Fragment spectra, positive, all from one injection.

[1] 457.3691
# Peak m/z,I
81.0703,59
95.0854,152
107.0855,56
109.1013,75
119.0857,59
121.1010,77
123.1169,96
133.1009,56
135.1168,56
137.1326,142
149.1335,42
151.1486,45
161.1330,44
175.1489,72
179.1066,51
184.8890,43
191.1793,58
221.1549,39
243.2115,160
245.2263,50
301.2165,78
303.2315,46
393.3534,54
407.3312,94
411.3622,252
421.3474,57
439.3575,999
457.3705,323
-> C30H49O3+; most likely C30H48O3 as [M+H]+. No structure assigned. Retention 8.5 min.
Peak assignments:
- m/z 81.0703 C6H9+
- m/z 95.0854 C7H11+
- m/z 107.0855 C8H11+
- m/z 109.1013 C8H13+
- m/z 119.0857 C9H11+
- m/z 121.1010 C9H13+
- m/z 123.1169 C9H15+
- m/z 133.1009 C10H13+
- m/z 135.1168 C10H15+
- m/z 137.1326 C10H17+
- m/z 149.1335 C11H17+
- m/z 151.1486 C11H19+
- m/z 161.1330 C12H17+
- m/z 175.1489 C13H19+
- m/z 179.1066 C11H15O2+
- m/z 191.1793 C14H23+
- m/z 243.2115 C18H27+
- m/z 245.2263 C18H29+
- m/z 301.2165 C20H29O2+
- m/z 303.2315 C20H31O2+
- m/z 393.3534 C29H45+
- m/z 407.3312 C29H43O+
- m/z 411.3622 C29H47O+
- m/z 421.3474 C30H45O+
- m/z 439.3575 C30H47O2+
- m/z 457.3705 C30H49O3+ precursor

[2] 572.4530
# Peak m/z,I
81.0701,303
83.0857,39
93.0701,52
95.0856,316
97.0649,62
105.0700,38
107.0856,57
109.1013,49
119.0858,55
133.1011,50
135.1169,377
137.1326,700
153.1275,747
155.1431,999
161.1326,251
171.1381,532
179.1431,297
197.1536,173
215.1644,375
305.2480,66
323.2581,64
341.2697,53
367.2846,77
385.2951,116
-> Ion formula C32H62NO7+; adduct and structure open. Retention 8.7 min.
Peak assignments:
- m/z 81.0701 C6H9+
- m/z 93.0701 C7H9+
- m/z 95.0856 C7H11+
- m/z 97.0649 C6H9O+
- m/z 107.0856 C8H11+
- m/z 109.1013 C8H13+
- m/z 119.0858 C9H11+
- m/z 133.1011 C10H13+
- m/z 135.1169 C10H15+
- m/z 137.1326 C10H17+
- m/z 153.1275 C10H17O+
- m/z 155.1431 C10H19O+
- m/z 161.1326 C12H17+
- m/z 171.1381 C10H19O2+
- m/z 179.1431 C12H19O+
- m/z 197.1536 C12H21O2+
- m/z 215.1644 C12H23O3+
- m/z 305.2480 C20H33O2+
- m/z 323.2581 C20H35O3+
- m/z 341.2697 C20H37O4+
- m/z 367.2846 C22H39O4+
- m/z 385.2951 C22H41O5+

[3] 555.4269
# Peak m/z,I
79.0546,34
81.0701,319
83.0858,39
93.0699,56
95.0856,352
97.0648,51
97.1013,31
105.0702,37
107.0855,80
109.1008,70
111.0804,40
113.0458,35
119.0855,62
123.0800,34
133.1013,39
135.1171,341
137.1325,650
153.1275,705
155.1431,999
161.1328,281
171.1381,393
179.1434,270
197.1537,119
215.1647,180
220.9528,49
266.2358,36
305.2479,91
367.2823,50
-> Ion formula C32H59O7+; adduct and structure open. Another ion of the same compound would help confirm this. Retention 8.7 min.
Peak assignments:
- m/z 81.0701 C6H9+
- m/z 93.0699 C7H9+
- m/z 95.0856 C7H11+
- m/z 97.0648 C6H9O+
- m/z 107.0855 C8H11+
- m/z 109.1008 C8H13+
- m/z 119.0855 C9H11+
- m/z 135.1171 C10H15+
- m/z 137.1325 C10H17+
- m/z 153.1275 C10H17O+
- m/z 155.1431 C10H19O+
- m/z 161.1328 C12H17+
- m/z 171.1381 C10H19O2+
- m/z 179.1434 C12H19O+
- m/z 197.1537 C12H21O2+
- m/z 215.1647 C12H23O3+
- m/z 305.2479 C20H33O2+

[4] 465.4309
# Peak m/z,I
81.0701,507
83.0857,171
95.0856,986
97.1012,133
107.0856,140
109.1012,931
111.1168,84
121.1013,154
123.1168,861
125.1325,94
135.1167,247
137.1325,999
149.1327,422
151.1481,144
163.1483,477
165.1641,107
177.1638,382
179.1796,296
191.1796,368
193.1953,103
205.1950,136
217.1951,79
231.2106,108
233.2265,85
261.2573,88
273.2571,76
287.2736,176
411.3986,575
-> Best ion formula, uncertain: C30H57O3+. Retention 8.8 min.
Peak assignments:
- m/z 81.0701 C6H9+
- m/z 83.0857 C6H11+
- m/z 95.0856 C7H11+
- m/z 97.1012 C7H13+
- m/z 107.0856 C8H11+
- m/z 109.1012 C8H13+
- m/z 111.1168 C8H15+
- m/z 121.1013 C9H13+
- m/z 123.1168 C9H15+
- m/z 125.1325 C9H17+
- m/z 135.1167 C10H15+
- m/z 137.1325 C10H17+
- m/z 149.1327 C11H17+
- m/z 151.1481 C11H19+
- m/z 163.1483 C12H19+
- m/z 165.1641 C12H21+
- m/z 177.1638 C13H21+
- m/z 179.1796 C13H23+
- m/z 191.1796 C14H23+
- m/z 193.1953 C14H25+
- m/z 205.1950 C15H25+
- m/z 217.1951 C16H25+
- m/z 231.2106 C17H27+
- m/z 233.2265 C17H29+
- m/z 261.2573 C19H33+
- m/z 411.3986 C30H51+

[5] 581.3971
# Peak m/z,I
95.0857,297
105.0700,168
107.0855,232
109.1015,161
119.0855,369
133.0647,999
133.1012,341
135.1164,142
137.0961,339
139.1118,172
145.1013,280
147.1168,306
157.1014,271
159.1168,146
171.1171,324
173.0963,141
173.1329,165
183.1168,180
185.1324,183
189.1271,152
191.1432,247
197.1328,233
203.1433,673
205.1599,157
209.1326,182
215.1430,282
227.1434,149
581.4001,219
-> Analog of Canthaxanthin (Euglenanone) (CC(C=CC=C(C)C=CC1=C(C)C(=O)CCC1(C)C)=CC=CC=C(C)C=CC=C(C)C=CC1=C(C)C(=O)CCC1(C)C); mass difference +15.9949, +O. So [M+H]+ of C40H52O3. Most simply an extra oxygen (hydroxylated or oxidized form), position undetermined. The formula is firmer than the structure. Retention 8.8 min.
Peak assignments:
- m/z 95.0857 C7H11+
- m/z 105.0700 C8H9+
- m/z 107.0855 C8H11+
- m/z 109.1015 C8H13+
- m/z 119.0855 C9H11+
- m/z 133.0647 C9H9O+
- m/z 133.1012 C10H13+
- m/z 137.0961 C9H13O+
- m/z 139.1118 C9H15O+
- m/z 145.1013 C11H13+
- m/z 147.1168 C11H15+
- m/z 157.1014 C12H13+
- m/z 159.1168 C12H15+
- m/z 171.1171 C13H15+
- m/z 173.0963 C12H13O+
- m/z 173.1329 C13H17+
- m/z 183.1168 C14H15+
- m/z 185.1324 C14H17+
- m/z 189.1271 C13H17O+
- m/z 191.1432 C13H19O+
- m/z 197.1328 C15H17+
- m/z 203.1433 C14H19O+
- m/z 209.1326 C16H17+
- m/z 215.1430 C15H19O+
- m/z 227.1434 C16H19O+
- m/z 581.4001 C40H53O3+ precursor

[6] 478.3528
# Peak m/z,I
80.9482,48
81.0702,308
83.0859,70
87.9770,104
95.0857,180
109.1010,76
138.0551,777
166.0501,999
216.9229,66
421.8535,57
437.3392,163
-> C28H48NO5+; most likely C28H47NO5 as [M+H]+. No structure assigned. Retention 8.9 min.
Peak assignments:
- m/z 81.0702 C6H9+
- m/z 83.0859 C6H11+
- m/z 95.0857 C7H11+
- m/z 109.1010 C8H13+
- m/z 138.0551 C7H8NO2+
- m/z 166.0501 C8H8NO3+

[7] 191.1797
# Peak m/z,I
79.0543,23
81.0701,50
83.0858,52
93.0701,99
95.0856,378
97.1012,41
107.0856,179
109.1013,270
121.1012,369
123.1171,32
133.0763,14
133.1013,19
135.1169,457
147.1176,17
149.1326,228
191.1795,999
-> Ion formula C14H23+; adduct and structure open. May be an in-source fragment of scan 4. Retention 8.9 min.
Peak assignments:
- m/z 79.0543 C6H7+
- m/z 81.0701 C6H9+
- m/z 83.0858 C6H11+
- m/z 93.0701 C7H9+
- m/z 95.0856 C7H11+
- m/z 97.1012 C7H13+
- m/z 107.0856 C8H11+
- m/z 109.1013 C8H13+
- m/z 121.1012 C9H13+
- m/z 123.1171 C9H15+
- m/z 133.1013 C10H13+
- m/z 135.1169 C10H15+
- m/z 149.1326 C11H17+
- m/z 191.1795 C14H23+ precursor

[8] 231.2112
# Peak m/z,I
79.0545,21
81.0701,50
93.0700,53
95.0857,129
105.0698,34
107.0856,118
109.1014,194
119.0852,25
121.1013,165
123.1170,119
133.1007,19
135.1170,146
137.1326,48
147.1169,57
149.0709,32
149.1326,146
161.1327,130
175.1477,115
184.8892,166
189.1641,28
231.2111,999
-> Ion formula C17H27+; adduct and structure open. Retention 8.9 min.
Candidates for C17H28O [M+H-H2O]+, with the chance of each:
- OC1(C2CCC3CCCCC3C2)C2CCCCC21: 0.11
- 8-(cyclohepten-1-yl)spiro[4.5]decan-8-ol, OC1(C2=CCCCCC2)CCC2(CCCC2)CC1: 0.05
- di(cycloocten-1-yl)methanol, OC(C1=CCCCCCC1)C1=CCCCCCC1: 0.04
- something else: 0.80
Peak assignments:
- m/z 79.0545 C6H7+
- m/z 81.0701 C6H9+
- m/z 93.0700 C7H9+
- m/z 95.0857 C7H11+
- m/z 105.0698 C8H9+
- m/z 107.0856 C8H11+
- m/z 109.1014 C8H13+
- m/z 119.0852 C9H11+
- m/z 121.1013 C9H13+
- m/z 123.1170 C9H15+
- m/z 133.1007 C10H13+
- m/z 135.1170 C10H15+
- m/z 137.1326 C10H17+
- m/z 147.1169 C11H15+
- m/z 149.1326 C11H17+
- m/z 161.1327 C12H17+
- m/z 175.1477 C13H19+
- m/z 189.1641 C14H21+
- m/z 231.2111 C17H27+ precursor

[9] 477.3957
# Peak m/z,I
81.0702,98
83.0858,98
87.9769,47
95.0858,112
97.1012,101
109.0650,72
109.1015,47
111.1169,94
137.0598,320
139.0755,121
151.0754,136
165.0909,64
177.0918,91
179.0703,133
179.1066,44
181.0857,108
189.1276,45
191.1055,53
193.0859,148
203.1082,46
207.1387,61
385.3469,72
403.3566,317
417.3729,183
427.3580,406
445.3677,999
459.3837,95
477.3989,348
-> C30H53O4+; most likely C30H52O4 as [M+H]+. No structure assigned. Retention 8.9 min.
Peak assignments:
- m/z 81.0702 C6H9+
- m/z 83.0858 C6H11+
- m/z 95.0858 C7H11+
- m/z 97.1012 C7H13+
- m/z 109.0650 C7H9O+
- m/z 109.1015 C8H13+
- m/z 111.1169 C8H15+
- m/z 137.0598 C8H9O2+
- m/z 139.0755 C8H11O2+
- m/z 151.0754 C9H11O2+
- m/z 165.0909 C10H13O2+
- m/z 177.0918 C11H13O2+
- m/z 179.0703 C10H11O3+
- m/z 179.1066 C11H15O2+
- m/z 181.0857 C10H13O3+
- m/z 189.1276 C13H17O+
- m/z 193.0859 C11H13O3+
- m/z 207.1387 C13H19O2+
- m/z 385.3469 C27H45O+
- m/z 403.3566 C27H47O2+
- m/z 417.3729 C28H49O2+
- m/z 427.3580 C29H47O2+
- m/z 445.3677 C29H49O3+
- m/z 459.3837 C30H51O3+
- m/z 477.3989 C30H53O4+ precursor

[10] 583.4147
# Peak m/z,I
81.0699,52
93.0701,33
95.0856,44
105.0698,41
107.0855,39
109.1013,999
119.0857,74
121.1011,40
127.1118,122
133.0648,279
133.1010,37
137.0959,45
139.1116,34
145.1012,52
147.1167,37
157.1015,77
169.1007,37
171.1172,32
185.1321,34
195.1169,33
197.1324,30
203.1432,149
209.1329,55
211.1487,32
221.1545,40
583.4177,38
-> Ion formula C40H55O3+; adduct and structure open. Likely class: Prenol lipids. Retention 9.0 min.
Peak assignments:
- m/z 81.0699 C6H9+
- m/z 95.0856 C7H11+
- m/z 105.0698 C8H9+
- m/z 109.1013 C8H13+
- m/z 119.0857 C9H11+
- m/z 121.1011 C9H13+
- m/z 127.1118 C8H15O+
- m/z 133.0648 C9H9O+
- m/z 137.0959 C9H13O+
- m/z 145.1012 C11H13+
- m/z 157.1015 C12H13+
- m/z 203.1432 C14H19O+
- m/z 209.1329 C16H17+
- m/z 221.1545 C14H21O2+
- m/z 583.4177 C40H55O3+ precursor

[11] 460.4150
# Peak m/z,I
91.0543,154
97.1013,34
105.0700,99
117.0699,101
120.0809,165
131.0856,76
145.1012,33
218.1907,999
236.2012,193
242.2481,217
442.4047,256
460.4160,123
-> C30H54NO2+; most likely C30H53NO2 as [M+H]+. No structure assigned. Retention 9.1 min.
Peak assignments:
- m/z 91.0543 C7H7+
- m/z 105.0700 C8H9+
- m/z 117.0699 C9H9+
- m/z 120.0809 C8H10N+
- m/z 131.0856 C10H11+
- m/z 218.1907 C15H24N+
- m/z 236.2012 C15H26NO+
- m/z 242.2481 C15H32NO+
- m/z 442.4047 C30H52NO+
- m/z 460.4160 C30H54NO2+ precursor

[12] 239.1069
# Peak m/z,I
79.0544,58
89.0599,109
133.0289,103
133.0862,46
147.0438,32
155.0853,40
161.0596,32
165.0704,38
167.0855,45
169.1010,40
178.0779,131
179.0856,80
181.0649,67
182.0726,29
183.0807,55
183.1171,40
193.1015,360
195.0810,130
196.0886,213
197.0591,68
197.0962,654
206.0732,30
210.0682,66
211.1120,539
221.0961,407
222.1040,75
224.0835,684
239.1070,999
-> Ion formula C16H15O2+; adduct and structure open. Retention 9.1 min.
Peak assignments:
- m/z 79.0544 C6H7+
- m/z 133.0289 C8H5O2+
- m/z 147.0438 C9H7O2+
- m/z 155.0853 C12H11+
- m/z 161.0596 C10H9O2+
- m/z 165.0704 C13H9+
- m/z 167.0855 C13H11+
- m/z 169.1010 C13H13+
- m/z 178.0779 C14H10+•
- m/z 179.0856 C14H11+
- m/z 181.0649 C13H9O+
- m/z 183.0807 C13H11O+
- m/z 183.1171 C14H15+
- m/z 193.1015 C15H13+
- m/z 195.0810 C14H11O+
- m/z 196.0886 C14H12O+•
- m/z 197.0591 C13H9O2+
- m/z 197.0962 C14H13O+
- m/z 211.1120 C15H15O+
- m/z 221.0961 C16H13O+
- m/z 222.1040 C16H14O+•
- m/z 224.0835 C15H12O2+•
- m/z 239.1070 C16H15O2+ precursor

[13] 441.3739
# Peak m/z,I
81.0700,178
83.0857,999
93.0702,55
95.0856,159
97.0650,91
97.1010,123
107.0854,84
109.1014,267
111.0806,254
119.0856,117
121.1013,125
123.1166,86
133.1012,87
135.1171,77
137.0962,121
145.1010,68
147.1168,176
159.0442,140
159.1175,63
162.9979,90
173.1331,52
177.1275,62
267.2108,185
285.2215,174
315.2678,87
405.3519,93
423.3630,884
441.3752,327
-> C30H49O2+; most likely C30H48O2 as [M+H]+. No structure assigned. Likely class: Steroids and steroid derivatives. Retention 9.1 min.
Peak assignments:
- m/z 81.0700 C6H9+
- m/z 83.0857 C6H11+
- m/z 93.0702 C7H9+
- m/z 95.0856 C7H11+
- m/z 97.0650 C6H9O+
- m/z 97.1010 C7H13+
- m/z 107.0854 C8H11+
- m/z 109.1014 C8H13+
- m/z 111.0806 C7H11O+
- m/z 119.0856 C9H11+
- m/z 121.1013 C9H13+
- m/z 123.1166 C9H15+
- m/z 133.1012 C10H13+
- m/z 135.1171 C10H15+
- m/z 137.0962 C9H13O+
- m/z 145.1010 C11H13+
- m/z 147.1168 C11H15+
- m/z 159.0442 C10H7O2+
- m/z 159.1175 C12H15+
- m/z 173.1331 C13H17+
- m/z 177.1275 C12H17O+
- m/z 267.2108 C20H27+
- m/z 285.2215 C20H29O+
- m/z 315.2678 C22H35O+
- m/z 405.3519 C30H45+
- m/z 423.3630 C30H47O+
- m/z 441.3752 C30H49O2+ precursor

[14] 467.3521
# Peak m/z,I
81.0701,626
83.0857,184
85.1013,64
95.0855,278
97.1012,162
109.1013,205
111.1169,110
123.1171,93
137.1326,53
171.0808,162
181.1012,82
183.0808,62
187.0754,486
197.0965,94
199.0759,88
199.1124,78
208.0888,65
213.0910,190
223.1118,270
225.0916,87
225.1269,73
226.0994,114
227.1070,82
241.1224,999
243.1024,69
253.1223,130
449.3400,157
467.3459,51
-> Ion formula C31H47O3+; adduct and structure open. Likely class: Prenol lipids. Retention 9.2 min.
Peak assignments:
- m/z 81.0701 C6H9+
- m/z 83.0857 C6H11+
- m/z 85.1013 C6H13+
- m/z 95.0855 C7H11+
- m/z 97.1012 C7H13+
- m/z 109.1013 C8H13+
- m/z 111.1169 C8H15+
- m/z 123.1171 C9H15+
- m/z 137.1326 C10H17+
- m/z 171.0808 C12H11O+
- m/z 181.1012 C14H13+
- m/z 183.0808 C13H11O+
- m/z 187.0754 C12H11O2+
- m/z 197.0965 C14H13O+
- m/z 199.0759 C13H11O2+
- m/z 199.1124 C14H15O+
- m/z 213.0910 C14H13O2+
- m/z 223.1118 C16H15O+
- m/z 225.0916 C15H13O2+
- m/z 225.1269 C16H17O+
- m/z 226.0994 C15H14O2+•
- m/z 227.1070 C15H15O2+
- m/z 241.1224 C16H17O2+
- m/z 243.1024 C15H15O3+
- m/z 253.1223 C17H17O2+

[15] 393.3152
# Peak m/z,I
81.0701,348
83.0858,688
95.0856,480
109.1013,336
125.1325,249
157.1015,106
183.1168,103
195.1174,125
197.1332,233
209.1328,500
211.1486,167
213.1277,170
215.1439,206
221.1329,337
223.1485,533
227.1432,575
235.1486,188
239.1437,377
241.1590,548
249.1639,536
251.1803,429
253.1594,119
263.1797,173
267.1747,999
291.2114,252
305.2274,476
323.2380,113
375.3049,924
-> Ion formula C28H41O+; adduct and structure open. Retention 9.3 min.
Peak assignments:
- m/z 81.0701 C6H9+
- m/z 83.0858 C6H11+
- m/z 95.0856 C7H11+
- m/z 109.1013 C8H13+
- m/z 125.1325 C9H17+
- m/z 157.1015 C12H13+
- m/z 183.1168 C14H15+
- m/z 195.1174 C15H15+
- m/z 197.1332 C15H17+
- m/z 209.1328 C16H17+
- m/z 211.1486 C16H19+
- m/z 213.1277 C15H17O+
- m/z 215.1439 C15H19O+
- m/z 221.1329 C17H17+
- m/z 223.1485 C17H19+
- m/z 227.1432 C16H19O+
- m/z 235.1486 C18H19+
- m/z 239.1437 C17H19O+
- m/z 241.1590 C17H21O+
- m/z 249.1639 C19H21+
- m/z 251.1803 C19H23+
- m/z 253.1594 C18H21O+
- m/z 263.1797 C20H23+
- m/z 267.1747 C19H23O+
- m/z 291.2114 C22H27+
- m/z 305.2274 C23H29+
- m/z 323.2380 C23H31O+
- m/z 375.3049 C28H39+

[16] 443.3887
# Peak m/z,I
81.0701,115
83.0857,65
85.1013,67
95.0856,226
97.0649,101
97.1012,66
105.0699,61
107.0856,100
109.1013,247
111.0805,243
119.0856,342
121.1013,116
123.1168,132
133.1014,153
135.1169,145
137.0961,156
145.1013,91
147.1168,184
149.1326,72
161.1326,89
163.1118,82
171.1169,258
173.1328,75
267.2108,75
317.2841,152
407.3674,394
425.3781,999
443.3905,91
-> C30H51O2+; most likely C30H50O2 as [M+H]+. No structure assigned. Likely class: Steroids and steroid derivatives. Retention 9.3 min.
Peak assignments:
- m/z 81.0701 C6H9+
- m/z 83.0857 C6H11+
- m/z 85.1013 C6H13+
- m/z 95.0856 C7H11+
- m/z 97.0649 C6H9O+
- m/z 97.1012 C7H13+
- m/z 105.0699 C8H9+
- m/z 107.0856 C8H11+
- m/z 109.1013 C8H13+
- m/z 111.0805 C7H11O+
- m/z 119.0856 C9H11+
- m/z 121.1013 C9H13+
- m/z 123.1168 C9H15+
- m/z 133.1014 C10H13+
- m/z 135.1169 C10H15+
- m/z 137.0961 C9H13O+
- m/z 145.1013 C11H13+
- m/z 147.1168 C11H15+
- m/z 149.1326 C11H17+
- m/z 161.1326 C12H17+
- m/z 163.1118 C11H15O+
- m/z 171.1169 C13H15+
- m/z 173.1328 C13H17+
- m/z 317.2841 C22H37O+
- m/z 407.3674 C30H47+
- m/z 425.3781 C30H49O+
- m/z 443.3905 C30H51O2+ precursor

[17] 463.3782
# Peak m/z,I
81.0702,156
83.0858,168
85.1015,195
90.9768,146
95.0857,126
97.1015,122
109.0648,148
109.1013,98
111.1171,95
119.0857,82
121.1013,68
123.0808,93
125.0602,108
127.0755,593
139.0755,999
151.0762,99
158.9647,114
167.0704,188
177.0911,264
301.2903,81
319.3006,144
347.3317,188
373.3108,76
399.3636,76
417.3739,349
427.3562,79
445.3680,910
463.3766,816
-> Ion formula C29H51O4+; adduct and structure open. Retention 9.3 min.
Peak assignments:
- m/z 81.0702 C6H9+
- m/z 83.0858 C6H11+
- m/z 85.1015 C6H13+
- m/z 95.0857 C7H11+
- m/z 97.1015 C7H13+
- m/z 109.0648 C7H9O+
- m/z 109.1013 C8H13+
- m/z 111.1171 C8H15+
- m/z 119.0857 C9H11+
- m/z 121.1013 C9H13+
- m/z 123.0808 C8H11O+
- m/z 125.0602 C7H9O2+
- m/z 127.0755 C7H11O2+
- m/z 139.0755 C8H11O2+
- m/z 151.0762 C9H11O2+
- m/z 167.0704 C9H11O3+
- m/z 177.0911 C11H13O2+
- m/z 301.2903 C22H37+
- m/z 319.3006 C22H39O+
- m/z 347.3317 C24H43O+
- m/z 373.3108 C25H41O2+
- m/z 399.3636 C28H47O+
- m/z 417.3739 C28H49O2+
- m/z 427.3562 C29H47O2+
- m/z 445.3680 C29H49O3+
- m/z 463.3766 C29H51O4+ precursor

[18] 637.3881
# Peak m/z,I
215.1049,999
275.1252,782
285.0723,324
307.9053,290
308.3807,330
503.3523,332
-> No annotation. Retention 9.4 min.

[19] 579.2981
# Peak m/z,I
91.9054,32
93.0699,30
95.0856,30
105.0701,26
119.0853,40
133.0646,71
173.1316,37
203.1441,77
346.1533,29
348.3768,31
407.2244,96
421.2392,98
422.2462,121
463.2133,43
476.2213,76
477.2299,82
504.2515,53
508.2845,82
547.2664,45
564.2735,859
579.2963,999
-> C35H39N4O4+; most likely C35H38N4O4 as [M+H]+. No structure assigned. Likely class: Tetrapyrroles and derivatives. Retention 9.4 min.
Candidates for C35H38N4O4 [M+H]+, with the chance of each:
- CCC1=C(C)C2=NC1=CC1=C(C)C3=C(O)CC(=C4NC(=C(C)C5=NC(=C2)C(C(C)=O)=C5C)C(C)C4CCC(=O)OC)C3=N1: 0.12
- CCC(O)=C1C2=NC(=C1C)C=C1NC(=C3CC(=O)C4=C(C)C(=CC5=NC(=C2)C(C)=C5CC)N=C34)C(CCC(=O)OC)C1C: 0.06
- something else: 0.82
Peak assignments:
- m/z 119.0853 C9H11+
- m/z 133.0646 C9H9O+
- m/z 203.1441 C14H19O+
- m/z 407.2244 C27H27N4+
- m/z 463.2133 C29H27N4O2+
- m/z 477.2299 C30H29N4O2+
- m/z 508.2845 C34H38NO3+
- m/z 564.2735 C34H36N4O4+•
- m/z 579.2963 C35H39N4O4+ precursor

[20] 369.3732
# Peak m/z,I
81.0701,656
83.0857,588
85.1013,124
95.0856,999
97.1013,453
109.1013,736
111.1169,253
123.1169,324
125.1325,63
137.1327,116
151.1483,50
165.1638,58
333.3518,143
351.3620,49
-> C24H49O2+; most likely C24H48O2 as [M+H]+. No structure assigned. Likely class: Fatty Acyls. Retention 9.4 min.
Peak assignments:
- m/z 81.0701 C6H9+
- m/z 83.0857 C6H11+
- m/z 85.1013 C6H13+
- m/z 95.0856 C7H11+
- m/z 97.1013 C7H13+
- m/z 109.1013 C8H13+
- m/z 111.1169 C8H15+
- m/z 123.1169 C9H15+
- m/z 125.1325 C9H17+
- m/z 137.1327 C10H17+
- m/z 151.1483 C11H19+
- m/z 165.1638 C12H21+
- m/z 333.3518 C24H45+
- m/z 351.3620 C24H47O+

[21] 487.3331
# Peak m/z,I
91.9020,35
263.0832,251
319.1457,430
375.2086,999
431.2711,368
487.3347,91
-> C30H48O3P+; most likely C30H47O3P as [M+H]+. No structure assigned. Likely class: Benzene and substituted derivatives. Retention 9.4 min.
Candidates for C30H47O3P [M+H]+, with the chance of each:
- CCP(=O)(Oc1ccc(C(C)(C)C)cc1C(C)(C)C)Oc1ccc(C(C)(C)C)cc1C(C)(C)C (in silico): 0.08
- bis(2,4-ditert-butyl-6-methylphenyl) hydrogen phosphite, Cc1cc(C(C)(C)C)cc(C(C)(C)C)c1OP(O)Oc1c(C)cc(C(C)(C)C)cc1C(C)(C)C: 0.06
- bis(2,4-ditert-butylphenyl) ethyl phosphite, CCOP(Oc1ccc(C(C)(C)C)cc1C(C)(C)C)Oc1ccc(C(C)(C)C)cc1C(C)(C)C: 0.04
- bis(2,6-ditert-butyl-4-methylphenyl) hydrogen phosphite, Cc1cc(C(C)(C)C)c(OP(O)Oc2c(C(C)(C)C)cc(C)cc2C(C)(C)C)c(C(C)(C)C)c1: 0.04
- something else: 0.78
Peak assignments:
- m/z 263.0832 C14H16O3P+
- m/z 319.1457 C18H24O3P+
- m/z 375.2086 C22H32O3P+
- m/z 431.2711 C26H40O3P+
- m/z 487.3347 C30H48O3P+ precursor

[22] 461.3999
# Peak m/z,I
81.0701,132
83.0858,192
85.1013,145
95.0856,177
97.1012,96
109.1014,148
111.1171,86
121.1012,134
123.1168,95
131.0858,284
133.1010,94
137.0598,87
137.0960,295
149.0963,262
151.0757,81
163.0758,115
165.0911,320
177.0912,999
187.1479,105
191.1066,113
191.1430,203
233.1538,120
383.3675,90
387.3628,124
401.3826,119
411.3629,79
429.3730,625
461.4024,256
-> Ion formula C30H53O3+; adduct and structure open. Likely class: Prenol lipids. Retention 9.5 min.
Peak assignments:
- m/z 81.0701 C6H9+
- m/z 83.0858 C6H11+
- m/z 85.1013 C6H13+
- m/z 95.0856 C7H11+
- m/z 97.1012 C7H13+
- m/z 109.1014 C8H13+
- m/z 111.1171 C8H15+
- m/z 121.1012 C9H13+
- m/z 123.1168 C9H15+
- m/z 131.0858 C10H11+
- m/z 133.1010 C10H13+
- m/z 137.0598 C8H9O2+
- m/z 137.0960 C9H13O+
- m/z 149.0963 C10H13O+
- m/z 151.0757 C9H11O2+
- m/z 163.0758 C10H11O2+
- m/z 165.0911 C10H13O2+
- m/z 177.0912 C11H13O2+
- m/z 187.1479 C14H19+
- m/z 191.1066 C12H15O2+
- m/z 191.1430 C13H19O+
- m/z 233.1538 C15H21O2+
- m/z 383.3675 C28H47+
- m/z 387.3628 C27H47O+
- m/z 411.3629 C29H47O+
- m/z 429.3730 C29H49O2+
- m/z 461.4024 C30H53O3+ precursor

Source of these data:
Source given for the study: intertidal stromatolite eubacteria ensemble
MS platform: Q Exactive
Preparation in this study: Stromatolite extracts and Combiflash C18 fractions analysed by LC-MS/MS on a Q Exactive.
Setting: intertidal pool
Title: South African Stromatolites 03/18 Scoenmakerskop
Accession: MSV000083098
